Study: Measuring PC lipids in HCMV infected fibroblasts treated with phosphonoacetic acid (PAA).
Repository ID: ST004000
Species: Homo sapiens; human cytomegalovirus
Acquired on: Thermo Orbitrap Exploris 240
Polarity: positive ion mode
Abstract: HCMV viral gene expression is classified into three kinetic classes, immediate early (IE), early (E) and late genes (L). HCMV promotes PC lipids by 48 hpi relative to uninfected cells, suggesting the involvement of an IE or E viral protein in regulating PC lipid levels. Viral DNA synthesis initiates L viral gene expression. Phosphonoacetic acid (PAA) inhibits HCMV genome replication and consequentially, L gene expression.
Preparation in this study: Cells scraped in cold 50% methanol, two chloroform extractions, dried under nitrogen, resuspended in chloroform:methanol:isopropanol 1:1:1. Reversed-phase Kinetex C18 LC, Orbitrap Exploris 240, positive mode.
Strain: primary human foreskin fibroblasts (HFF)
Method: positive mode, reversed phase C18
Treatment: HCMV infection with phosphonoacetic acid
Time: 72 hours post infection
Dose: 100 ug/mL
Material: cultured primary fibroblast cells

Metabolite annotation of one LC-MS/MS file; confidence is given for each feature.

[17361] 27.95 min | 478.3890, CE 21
mz = 60.081, int = 3
mz = 71.086, int = 6, ann = C5H11+
mz = 88.112, int = 100, ann = C5H14N+
mz = 203.085, int = 8
mz = 478.387, int = 11, ann = C29H52NO4+ (precursor)
Result: Ion formula probably C29H52NO4+. Confidence 0.74.

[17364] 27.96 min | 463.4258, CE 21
mz = 51.921, int = 7
mz = 74.096, int = 67, ann = C4H12N+
mz = 256.263, int = 7, ann = C16H34NO+
mz = 257.107, int = 7
mz = 318.734, int = 7
mz = 338.342, int = 100, ann = C22H44NO+
mz = 426.319, int = 6
mz = 463.426, int = 30, ann = C29H55N2O2+ (precursor)
Result: The ion is C29H55N2O2+. Confidence 0.94.
Ranked candidates for C29H54N2O2 [M+H]+: N-cyclohexyl-N-(cyclohexylcarbamoyl)hexadecanamide, CCCCCCCCCCCCCCCC(=O)N(C(=O)NC1CCCCC1)C1CCCCC1 (0.19); something else (0.81)

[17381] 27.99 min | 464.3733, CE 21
mz = 74.096, int = 100, ann = C4H12N+
mz = 339.344, int = 5
mz = 464.373, int = 8, ann = C28H50NO4+ (precursor)
Result: Ion formula probably C28H50NO4+. Confidence 0.78.

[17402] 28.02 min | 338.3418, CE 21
mz = 61.996, int = 1
mz = 67.030, int = 2
mz = 95.085, int = 2, ann = C7H11+
mz = 256.263, int = 8, ann = C16H34NO+ (C6H10 lost)
mz = 303.304, int = 3, ann = C22H39+ (H2O + NH3 lost)
mz = 321.316, int = 2, ann = C22H41O+ (NH3 lost)
mz = 338.342, int = 100, ann = C22H44NO+ (precursor)
Result: The ion is C22H44NO+. Confidence 1.00.

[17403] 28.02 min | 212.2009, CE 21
mz = 72.045, int = 1, ann = C3H6NO+
mz = 72.081, int = 2, ann = C4H10N+
mz = 80.073, int = 2
mz = 86.097, int = 4, ann = C5H12N+
mz = 100.112, int = 2, ann = C6H14N+
mz = 106.949, int = 2
mz = 112.112, int = 3, ann = C7H14N+
mz = 140.143, int = 18, ann = C9H18N+ (C4H8O lost)
mz = 152.144, int = 2, ann = C10H18N+ (C3H8O lost)
mz = 154.159, int = 6, ann = C10H20N+ (C3H6O lost)
mz = 194.206, int = 2
mz = 212.201, int = 100, ann = C13H26NO+ (precursor)
Result: The ion is C13H26NO+. Confidence 0.99.

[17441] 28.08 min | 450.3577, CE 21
mz = 60.081, int = 100, ann = C3H10N+
mz = 149.024, int = 3
mz = 391.284, int = 4
mz = 450.358, int = 14, ann = C27H48NO4+ (precursor)
Result: The ion is C27H48NO4+. Confidence 0.97.

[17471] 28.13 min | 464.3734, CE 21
mz = 73.065, int = 4, ann = C4H9O+
mz = 74.096, int = 100, ann = C4H12N+
mz = 77.925, int = 4
mz = 203.085, int = 31
mz = 258.219, int = 4
mz = 392.026, int = 4
mz = 464.372, int = 9, ann = C28H50NO4+ (precursor)
Result: Ion formula probably C28H50NO4+. Confidence 0.71.

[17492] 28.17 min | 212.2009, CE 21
mz = 72.081, int = 6, ann = C4H10N+
mz = 140.143, int = 24, ann = C9H18N+ (C4H8O lost)
mz = 152.143, int = 5, ann = C10H18N+ (C3H8O lost)
mz = 154.159, int = 5, ann = C10H20N+ (C3H6O lost)
mz = 159.050, int = 3
mz = 179.146, int = 3
mz = 212.201, int = 100, ann = C13H26NO+ (precursor)
Result: The ion is C13H26NO+. Confidence 1.00.

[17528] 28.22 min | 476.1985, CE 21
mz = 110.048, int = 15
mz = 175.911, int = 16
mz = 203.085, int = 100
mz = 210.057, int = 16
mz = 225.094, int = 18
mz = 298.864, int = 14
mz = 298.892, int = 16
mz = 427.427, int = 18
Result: Unassigned.

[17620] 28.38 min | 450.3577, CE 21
mz = 60.081, int = 100, ann = C3H10N+
mz = 106.980, int = 7
mz = 137.053, int = 8
mz = 149.024, int = 9, ann = C8H5O3+
mz = 203.086, int = 53
mz = 247.754, int = 9
mz = 450.356, int = 21, ann = C27H48NO4+ (precursor)
Result: Ion formula probably C27H48NO4+. Confidence 0.81.

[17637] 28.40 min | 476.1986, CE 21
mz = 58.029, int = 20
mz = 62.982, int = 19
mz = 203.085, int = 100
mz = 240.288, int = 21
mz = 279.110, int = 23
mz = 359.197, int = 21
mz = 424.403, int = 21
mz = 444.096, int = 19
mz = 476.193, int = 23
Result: No confident match or formula.

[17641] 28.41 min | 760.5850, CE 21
mz = 184.073, int = 100, ann = C5H15NO4P+
mz = 221.085, int = 5
mz = 281.051, int = 4
mz = 299.062, int = 9
mz = 301.059, int = 3
mz = 341.019, int = 5
mz = 355.072, int = 4
mz = 357.067, int = 4
mz = 359.029, int = 4
mz = 416.035, int = 3
mz = 417.033, int = 6
mz = 431.086, int = 8
mz = 505.104, int = 5
mz = 760.585, int = 28, ann = C42H83NO8P+ (precursor)
Result: Ion C42H83NO8P+, likely [M+H]+ of C42H82NO8P; structure open. Class: Glycerophospholipids. Confidence 0.94.

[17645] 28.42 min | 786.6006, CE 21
mz = 88.971, int = 9
mz = 107.985, int = 10, ann = CH3NO3P+
mz = 184.074, int = 100, ann = C5H15NO4P+
mz = 203.085, int = 52, ann = C16H11+
mz = 219.043, int = 9
mz = 388.198, int = 11
mz = 460.291, int = 10
mz = 546.283, int = 10
mz = 564.332, int = 10
mz = 640.422, int = 13
mz = 786.598, int = 52, ann = C44H85NO8P+ (precursor)
Result: Lipid: PC 36:2 (C44H84NO8P, [M+H]+).

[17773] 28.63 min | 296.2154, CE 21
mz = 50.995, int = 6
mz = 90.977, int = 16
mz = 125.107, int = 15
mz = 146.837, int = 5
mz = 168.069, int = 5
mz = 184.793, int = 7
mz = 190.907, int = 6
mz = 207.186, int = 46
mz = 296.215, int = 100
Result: Unassigned.

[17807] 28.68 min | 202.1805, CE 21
mz = 46.956, int = 18
mz = 112.999, int = 20
mz = 170.154, int = 32, ann = C10H20NO+ (CH4O lost)
mz = 184.170, int = 100, ann = C11H22NO+ (H2O lost)
mz = 200.063, int = 48
mz = 202.180, int = 51, ann = C11H24NO2+ (precursor)
Result: The ion is C11H24NO2+. Confidence 0.92.
Ranked candidates for C11H23NO2 [M+H]+: 11-aminoundecanoicacid, NCCCCCCCCCCC(=O)O (0.30); something else (0.70)

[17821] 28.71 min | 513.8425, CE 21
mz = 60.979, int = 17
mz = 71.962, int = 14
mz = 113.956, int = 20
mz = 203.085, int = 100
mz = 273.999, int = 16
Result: No confident match or formula.

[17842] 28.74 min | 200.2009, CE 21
mz = 53.961, int = 2
mz = 74.097, int = 5, ann = C4H12N+
mz = 80.938, int = 2
mz = 92.859, int = 2
mz = 140.143, int = 29, ann = C9H18N+ (C3H8O lost)
mz = 200.201, int = 100, ann = C12H26NO+ (precursor)
Result: The ion is C12H26NO+. Confidence 0.98.

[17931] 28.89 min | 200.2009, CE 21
mz = 45.934, int = 2
mz = 74.097, int = 3, ann = C4H12N+
mz = 80.996, int = 2
mz = 88.995, int = 2
mz = 140.143, int = 31, ann = C9H18N+ (C3H8O lost)
mz = 200.201, int = 100, ann = C12H26NO+ (precursor)
Result: The ion is C12H26NO+. Confidence 0.98.

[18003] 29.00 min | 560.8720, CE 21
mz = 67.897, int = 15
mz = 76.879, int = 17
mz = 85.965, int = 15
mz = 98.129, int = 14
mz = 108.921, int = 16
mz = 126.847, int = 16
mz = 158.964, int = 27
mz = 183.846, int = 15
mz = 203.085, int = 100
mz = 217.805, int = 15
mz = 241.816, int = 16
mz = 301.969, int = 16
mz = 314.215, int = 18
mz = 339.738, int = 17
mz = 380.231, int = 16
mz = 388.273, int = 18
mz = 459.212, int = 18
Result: Not annotated.

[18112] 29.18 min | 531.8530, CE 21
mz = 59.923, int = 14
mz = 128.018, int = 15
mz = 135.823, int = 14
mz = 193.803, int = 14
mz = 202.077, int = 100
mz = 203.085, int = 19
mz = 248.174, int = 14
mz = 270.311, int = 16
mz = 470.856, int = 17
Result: Unknown.

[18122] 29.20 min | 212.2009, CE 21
mz = 72.081, int = 6, ann = C4H10N+
mz = 97.101, int = 5, ann = C7H13+
mz = 103.114, int = 5
mz = 112.978, int = 4
mz = 140.143, int = 20, ann = C9H18N+ (C4H8O lost)
mz = 154.159, int = 8, ann = C10H20N+ (C3H6O lost)
mz = 180.963, int = 4
mz = 212.201, int = 100, ann = C13H26NO+ (precursor)
Result: The ion is C13H26NO+. Confidence 1.00.

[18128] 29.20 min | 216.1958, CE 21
mz = 122.146, int = 19
mz = 184.170, int = 80, ann = C11H22NO+ (CH4O lost)
mz = 198.185, int = 100, ann = C12H24NO+ (H2O lost)
mz = 216.196, int = 68, ann = C12H26NO2+ (precursor)
Result: Ion C12H26NO2+, likely [M+H]+ of C12H25NO2; structure open. Confidence 0.93.

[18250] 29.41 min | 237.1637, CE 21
mz = 107.085, int = 3, ann = C8H11+
mz = 131.085, int = 36, ann = C10H11+
mz = 145.982, int = 1
mz = 189.849, int = 1
mz = 203.085, int = 10
mz = 222.141, int = 4, ann = C17H18+•
mz = 237.164, int = 100, ann = C18H21+ (precursor)
Result: Ion formula probably C18H21+. Confidence 0.78.

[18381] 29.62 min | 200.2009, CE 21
mz = 70.883, int = 2
mz = 74.096, int = 4, ann = C4H12N+
mz = 78.106, int = 2
mz = 125.852, int = 2
mz = 126.004, int = 2
mz = 135.931, int = 2
mz = 138.174, int = 2
mz = 140.143, int = 26, ann = C9H18N+ (C3H8O lost)
mz = 171.794, int = 2
mz = 200.201, int = 100, ann = C12H26NO+ (precursor)
Result: The ion is C12H26NO+. Confidence 0.96.

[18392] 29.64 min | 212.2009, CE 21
mz = 100.895, int = 6
mz = 140.144, int = 24, ann = C9H18N+ (C4H8O lost)
mz = 154.159, int = 8, ann = C10H20N+ (C3H6O lost)
mz = 212.201, int = 100, ann = C13H26NO+ (precursor)
Result: The ion is C13H26NO+. Confidence 0.97.
